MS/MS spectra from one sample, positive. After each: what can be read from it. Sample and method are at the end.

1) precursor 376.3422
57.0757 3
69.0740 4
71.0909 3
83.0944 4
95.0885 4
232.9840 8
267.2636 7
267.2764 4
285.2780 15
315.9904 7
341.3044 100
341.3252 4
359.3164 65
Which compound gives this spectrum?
Ion formula C21H46NO4+; adduct and structure open. This ion alone may not settle the call. (p = 0.94). Eluted at 3.7 min.
Peak assignments: 359.3164 C21H43O4+ (loss of NH3) | 341.3044 C21H41O3+ (loss of H2O + NH3) | 285.2780 C18H37O2+ (loss of C3H9NO2)

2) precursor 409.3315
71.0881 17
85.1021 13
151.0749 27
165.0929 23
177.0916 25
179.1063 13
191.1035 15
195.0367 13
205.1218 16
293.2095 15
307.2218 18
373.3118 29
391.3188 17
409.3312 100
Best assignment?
Tentative composition C25H45O4+. (p = 0.80). Eluted at 5.0 min.
Peak assignments: 409.3312 C25H45O4+ precursor | 391.3188 C25H43O3+ (loss of H2O) | 373.3118 C25H41O2+ (loss of 2 H2O) | 293.2095 C18H29O3+ | 205.1218 C13H17O2+ | 179.1063 C11H15O2+ | 177.0916 C11H13O2+ | 151.0749 C9H11O2+ | 85.1021 C6H13+

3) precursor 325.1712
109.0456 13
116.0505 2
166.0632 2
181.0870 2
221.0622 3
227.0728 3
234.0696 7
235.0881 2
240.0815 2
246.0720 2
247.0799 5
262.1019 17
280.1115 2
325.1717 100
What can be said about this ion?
[M+H]+, C20H21FN2O, c1c(C#N)ccc2c1COC2(CCCN(C)C)c1ccc(F)cc1, Citalopram [level 2] A positional isomer or stereoisomer could give the same spectrum. Class: Benzenoids > Benzene and substituted derivatives. Eluted at 0.5 min.
Peak assignments: 325.1717 C20H22FN2O+ precursor | 262.1019 C18H13FN+ (loss of C2H9NO) | 247.0799 C17H10FN+• | 235.0881 C15H11N2O+ (loss of C5H11F) | 227.0728 C14H10FNO+• | 221.0622 C15H8FN+• | 109.0456 C7H6F+ fluorobenzyl

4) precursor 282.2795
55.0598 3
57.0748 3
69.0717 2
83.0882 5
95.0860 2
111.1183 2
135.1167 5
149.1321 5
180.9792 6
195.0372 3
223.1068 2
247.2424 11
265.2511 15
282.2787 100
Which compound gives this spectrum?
Ion formula C18H36NO+; adduct and structure open. (p = 0.97). Eluted at 2.8 min.
Peak assignments: 282.2787 C18H36NO+ precursor | 265.2511 C18H33O+ (loss of NH3) | 247.2424 C18H31+ (loss of H2O + NH3) | 149.1321 C11H17+ | 135.1167 C10H15+ | 95.0860 C7H11+

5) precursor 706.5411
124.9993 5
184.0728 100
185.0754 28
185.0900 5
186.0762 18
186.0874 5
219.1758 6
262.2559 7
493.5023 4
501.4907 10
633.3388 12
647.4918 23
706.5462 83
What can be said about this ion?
[M+H]+ of PC 30:0, C38H76NO8P (rule-based lipid annotation). Sum composition; the individual chains are not resolved. Eluted at 5.3 min.
Peak assignments: 706.5462 C38H77NO8P+ precursor | 184.0728 C5H15NO4P+ | 124.9993 C2H6O4P+

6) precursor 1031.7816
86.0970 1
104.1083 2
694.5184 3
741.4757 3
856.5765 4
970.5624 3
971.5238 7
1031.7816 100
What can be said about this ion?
Not annotated. Eluted at 5.2 min.

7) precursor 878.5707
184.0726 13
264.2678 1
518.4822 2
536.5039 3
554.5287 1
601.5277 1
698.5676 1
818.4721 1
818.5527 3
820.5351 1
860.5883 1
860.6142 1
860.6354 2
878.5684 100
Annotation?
Level 3: PC 44:12 | C52H80NO8P | [M+H]+. Eluted at 5.6 min.
Peak assignments: 878.5684 C52H81NO8P+ precursor | 818.5527 C50H77NO6P+ (loss of C2H4O2) | 554.5287 C38H68NO+ | 536.5039 C34H66NO3+ | 264.2678 C18H34N+ | 184.0726 C5H15NO4P+

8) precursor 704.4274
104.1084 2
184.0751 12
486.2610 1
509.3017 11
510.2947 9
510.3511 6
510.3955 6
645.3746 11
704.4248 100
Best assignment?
Formula only (level 4): ion C39H63NO8P+; adduct uncertain. Eluted at 2.9 min.
Peak assignments: 704.4248 C39H63NO8P+ precursor | 510.3955 C33H52NO3+ | 509.3017 C28H46O6P+ | 486.2610 C24H41NO7P+ | 184.0751 C12H10NO+

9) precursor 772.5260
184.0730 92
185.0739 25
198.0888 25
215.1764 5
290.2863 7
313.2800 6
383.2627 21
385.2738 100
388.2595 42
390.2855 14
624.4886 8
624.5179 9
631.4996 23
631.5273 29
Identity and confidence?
Ion formula C45H75NO7P+; adduct and structure open. Class: Glycerophospholipids. (p = 0.99). Eluted at 6.3 min.
Peak assignments: 388.2595 C20H39NO4P+ | 383.2627 C28H33N+• | 198.0888 C6H17NO4P+ | 184.0730 C5H15NO4P+

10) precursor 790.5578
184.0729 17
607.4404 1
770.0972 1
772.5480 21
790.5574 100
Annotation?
Ion formula C42H81NO10P+; adduct and structure open. Class: Glycerophospholipids. (p = 0.95). Eluted at 3.5 min.
Peak assignments: 790.5574 C42H81NO10P+ precursor | 772.5480 C42H79NO9P+ (loss of H2O) | 184.0729 C5H15NO4P+

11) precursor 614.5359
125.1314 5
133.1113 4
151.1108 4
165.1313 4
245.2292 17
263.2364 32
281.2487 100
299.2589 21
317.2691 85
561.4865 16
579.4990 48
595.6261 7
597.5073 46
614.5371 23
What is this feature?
C36H72NO6+; most likely C36H68O6 as [M+NH4]+. No structure assigned. (p = 0.90). Eluted at 3.1 min.
Peak assignments: 614.5371 C36H72NO6+ precursor | 597.5073 C36H69O6+ (loss of NH3) | 579.4990 C36H67O5+ (loss of H2O + NH3) | 561.4865 C36H65O4+ (loss of 2 H2O + NH3) | 317.2691 C18H37O4+ | 299.2589 C18H35O3+ | 281.2487 C18H33O2+ | 263.2364 C18H31O+

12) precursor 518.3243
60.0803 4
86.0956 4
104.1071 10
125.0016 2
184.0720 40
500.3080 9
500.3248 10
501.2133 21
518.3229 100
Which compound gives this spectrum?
Fragments are those of a lysophosphatidylcholine. Mass fits LPC 18:3, C26H48NO7P, as [M+H]+. Double-bond position and branching are not determined. Eluted at 1.1 min.
Peak assignments: 518.3229 C26H49NO7P+ precursor | 184.0720 C9H12O4+• | 104.1071 C5H14NO+ | 86.0956 C5H12N+ | 60.0803 C3H10N+

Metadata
Organism: Homo sapiens
Material: plasma
Method: QTOF positive mode
Data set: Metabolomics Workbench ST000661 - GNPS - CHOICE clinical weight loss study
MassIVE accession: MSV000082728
